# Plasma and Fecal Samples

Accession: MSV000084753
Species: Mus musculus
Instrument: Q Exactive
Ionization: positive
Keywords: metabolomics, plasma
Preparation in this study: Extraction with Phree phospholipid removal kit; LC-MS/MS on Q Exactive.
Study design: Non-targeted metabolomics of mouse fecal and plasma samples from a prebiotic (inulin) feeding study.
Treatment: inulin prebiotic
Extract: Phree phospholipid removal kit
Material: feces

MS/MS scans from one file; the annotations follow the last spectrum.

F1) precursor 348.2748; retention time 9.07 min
249.185 | 100 [C16H25O2+ loss of C2H13NO3]; 281.211 | 60 [C17H29O3+ loss of CH9NO2];
121.101 | 20 [C9H13+]; 313.237 | 15 [C18H33O4+ loss of H2O + NH3];
231.174 | 14 [C16H23O+]; 213.164 | 13;
135.117 | 9 [C10H15+]; 263.201 | 8 [C17H27O2+ loss of CH11NO3];
133.101 | 7 [C10H13+]; 93.070 | 7 [C7H9+];
151.112 | 7 [C10H15O+]; 107.086 | 7 [C8H11+];
147.117 | 7 [C11H15+]; 203.180 | 7 [C15H23+];
137.096 | 6 [C9H13O+]; 81.071 | 4 [C6H9+];
221.190 | 4 [C15H25O+]; 131.086 | 4 [C10H11+];
153.091 | 4 [C9H13O2+]; 95.086 | 4 [C7H11+];
149.096 | 4; 119.086 | 4;
83.086 | 3; 91.055 | 3;
79.055 | 3; 123.081 | 3;
165.127 | 3; 109.102 | 2;
111.081 | 2; 97.102 | 2;
135.081 | 2
F2) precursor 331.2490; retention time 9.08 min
249.185 | 100 [C16H25O2+ loss of C2H10O3]; 281.211 | 35 [C17H29O3+ loss of CH6O2];
121.102 | 30 [C9H13+]; 135.117 | 16 [C10H15+];
213.164 | 16 [C16H21+]; 231.175 | 16 [C16H23O+];
133.101 | 14 [C10H13+]; 81.071 | 14 [C6H9+];
93.070 | 13 [C7H9+]; 107.086 | 13 [C8H11+];
95.086 | 13 [C7H11+]; 147.117 | 12 [C11H15+];
83.086 | 11 [C6H11+]; 97.102 | 11 [C7H13+];
151.112 | 9 [C10H15O+]; 137.096 | 9 [C9H13O+];
109.102 | 9 [C8H13+]; 203.180 | 8 [C15H23+];
263.237 | 8; 119.086 | 8 [C9H11+];
137.060 | 7 [C8H9O2+]; 263.201 | 6 [C17H27O2+ loss of CH8O3];
131.086 | 6 [C10H11+]; 245.226 | 6;
149.096 | 6 [C10H13O+]; 79.055 | 6 [C6H7+];
153.091 | 5 [C9H13O2+]; 221.190 | 5 [C15H25O+];
149.133 | 5 [C11H17+]; 91.055 | 5 [C7H7+];
123.117 | 5 [C9H15+]; 111.117 | 4 [C8H15+];
123.081 | 4 [C8H11O+]; 165.128 | 4 [C11H17O+];
111.081 | 4 [C7H11O+]; 189.164 | 4
F3) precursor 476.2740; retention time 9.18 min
433.233 | 100 [C19H39NaO7P+ loss of C2H5N]; 313.274 | 32 [C19H37O3+];
415.223 | 26 [C19H37NaO6P+ loss of C2H7NO]; 476.273 | 21 [C21H44NNaO7P+ precursor];
120.967 | 11; 195.003 | 9 [C3H9NaO6P+];
136.062 | 6; 353.267 | 4 [C19H38NaO4+];
95.086 | 4 [C7H11+]; 176.993 | 4 [C3H7NaO5P+];
81.071 | 3; 109.102 | 3;
145.998 | 3 [C2H6NNaO3P+]; 149.096 | 2
F4) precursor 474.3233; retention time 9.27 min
95.086 | 100 [C7H11+]; 81.071 | 96 [C6H9+];
293.248 | 50 [C19H33O2+]; 109.102 | 42 [C8H13+];
137.133 | 29 [C10H17+]; 123.117 | 29 [C9H15+];
173.132 | 25 [C13H17+]; 121.102 | 25 [C9H13+];
243.211 | 23 [C18H27+]; 261.222 | 20 [C18H29O+];
135.117 | 19 [C10H15+]; 93.071 | 17 [C7H9+];
107.086 | 17 [C8H11+]; 131.086 | 15 [C10H11+];
159.117 | 14 [C12H15+]; 133.101 | 13 [C10H13+];
149.133 | 13 [C11H17+]; 83.086 | 12 [C6H11+];
149.097 | 12 [C10H13O+]; 119.086 | 11 [C9H11+];
187.148 | 11 [C14H19+]; 151.149 | 10 [C11H19+];
191.143 | 10 [C13H19O+]; 147.117 | 10 [C11H15+];
161.133 | 10 [C12H17+]; 397.308 | 9;
136.062 | 9; 97.102 | 9 [C7H13+];
177.055 | 9 [C10H9O3+]; 79.055 | 9 [C6H7+];
163.112 | 9 [C11H15O+]; 163.148 | 8 [C12H19+];
405.161 | 8; 177.128 | 8 [C12H17O+];
105.070 | 8 [C8H9+]; 91.055 | 8 [C7H7+]
F5) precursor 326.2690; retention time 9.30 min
280.264 | 100 [C18H34NO+ loss of CH2O2]; 298.274 | 71 [C18H36NO2+ loss of CO];
97.102 | 56 [C7H13+]; 233.227 | 48 [C17H29+ loss of C2H7NO3];
95.086 | 46 [C7H11+]; 83.086 | 46 [C6H11+];
81.071 | 43 [C6H9+]; 251.237 | 43 [C17H31O+ loss of C2H5NO2];
121.102 | 34 [C9H13+]; 135.117 | 33 [C10H15+];
109.102 | 27 [C8H13+]; 266.284 | 23;
149.133 | 22 [C11H17+]; 111.117 | 21 [C8H15+];
326.269 | 21 [C19H36NO3+ precursor]; 123.117 | 18 [C9H15+];
107.086 | 17 [C8H11+]; 85.102 | 16 [C6H13+];
93.070 | 15 [C7H9+]; 137.133 | 15 [C10H17+];
163.148 | 12 [C12H19+]; 100.040 | 12 [C4H6NO2+];
97.065 | 9 [C6H9O+]; 139.112 | 9 [C9H15O+];
125.096 | 9 [C8H13O+]; 177.165 | 9 [C13H21+];
98.060 | 8 [C5H8NO+]; 111.081 | 7 [C7H11O+];
79.055 | 7 [C6H7+]; 112.076 | 7 [C6H10NO+];
276.204 | 7; 151.148 | 7 [C11H19+];
294.215 | 6; 308.295 | 6;
308.262 | 6; 153.128 | 5 [C10H17O+]
F6) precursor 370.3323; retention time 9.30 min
370.332 | 100 [C22H44NO3+ precursor]; 352.321 | 36 [C22H42NO2+ loss of H2O];
86.061 | 21 [C4H8NO+]; 284.295 | 11 [C18H38NO+ loss of C4H6O2];
87.045 | 9 [C4H7O2+]; 95.086 | 5;
266.284 | 5; 81.071 | 4;
98.061 | 4 [C5H8NO+]; 109.102 | 3;
83.086 | 2 [C6H11+]; 97.102 | 2 [C7H13+];
138.092 | 2; 126.092 | 2;
334.311 | 1; 123.117 | 1;
156.102 | 1; 124.087 | 1;
112.076 | 1
F7) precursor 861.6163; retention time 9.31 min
413.302 | 100 [C22H41N2O5+]; 326.269 | 86 [C19H36NO3+];
145.061 | 73 [C5H9N2O3+]; 106.050 | 39 [C3H8NO3+];
298.274 | 31 [C18H36NO2+]; 280.264 | 18 [C18H34NO+];
395.292 | 14 [C22H39N2O4+]; 163.071 | 9 [C5H11N2O4+];
116.035 | 9 [C4H6NO3+]; 251.237 | 6 [C17H31O+];
81.070 | 5 [C6H9+]; 431.311 | 4 [C22H43N2O6+];
97.102 | 4 [C7H13+]; 187.072 | 4;
135.117 | 4; 95.086 | 4;
233.227 | 4; 231.029 | 4;
88.040 | 3; 93.071 | 3;
446.327 | 3; 213.019 | 3;
95.050 | 2; 308.258 | 2;
137.133 | 2; 83.086 | 2;
111.117 | 2
F8) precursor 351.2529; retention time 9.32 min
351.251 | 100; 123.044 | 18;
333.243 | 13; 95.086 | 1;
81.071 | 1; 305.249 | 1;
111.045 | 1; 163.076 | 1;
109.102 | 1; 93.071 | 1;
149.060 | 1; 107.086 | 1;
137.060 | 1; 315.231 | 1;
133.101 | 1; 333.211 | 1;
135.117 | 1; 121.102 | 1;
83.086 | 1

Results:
F1 (348.2748): C18H38NO5+; most likely C18H34O5 as [M+NH4]+. No structure assigned. Likely class: Fatty Acyls.
Structure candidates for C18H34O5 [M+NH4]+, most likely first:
COC(=O)CCCCCCCC(O)CCCCCCC(=O)OC (in silico) 0.11
COC(=O)CCCCCCCCC(O)CCCCCC(=O)OC (in silico) 0.03
other 0.86
F2 (331.2490): C18H35O5+; most likely C18H34O5 as [M+H]+. No structure assigned. Likely class: Fatty Acyls.
Structure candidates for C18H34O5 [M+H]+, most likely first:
COC(=O)CCCCCCCC(O)CCCCCCC(=O)OC (in silico) 0.12
other 0.88
F3 (476.2740): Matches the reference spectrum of LPE 16:0: C21H44NO7P, ion [M+Na]+. The spectrum gives chain length, not branching or attachment site. (lysophosphatidylethanolamine)
F4 (474.3233): The ion is C28H44NO5+.
F5 (326.2690): The ion is C19H36NO3+. Likely class: Carboxylic acids and derivatives.
F6 (370.3323): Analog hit: *NCCCC(=O)O with * = one 18:1 alkyl chain | [M+H]+ | delta +15.9949 | +O. So [M+H]+ of C22H43NO3. The link is tentative.
F7 (861.6163): The ion is C44H85N4O12+. Likely class: Carboxylic acids and derivatives.
F8 (351.2529): No confident match or formula.
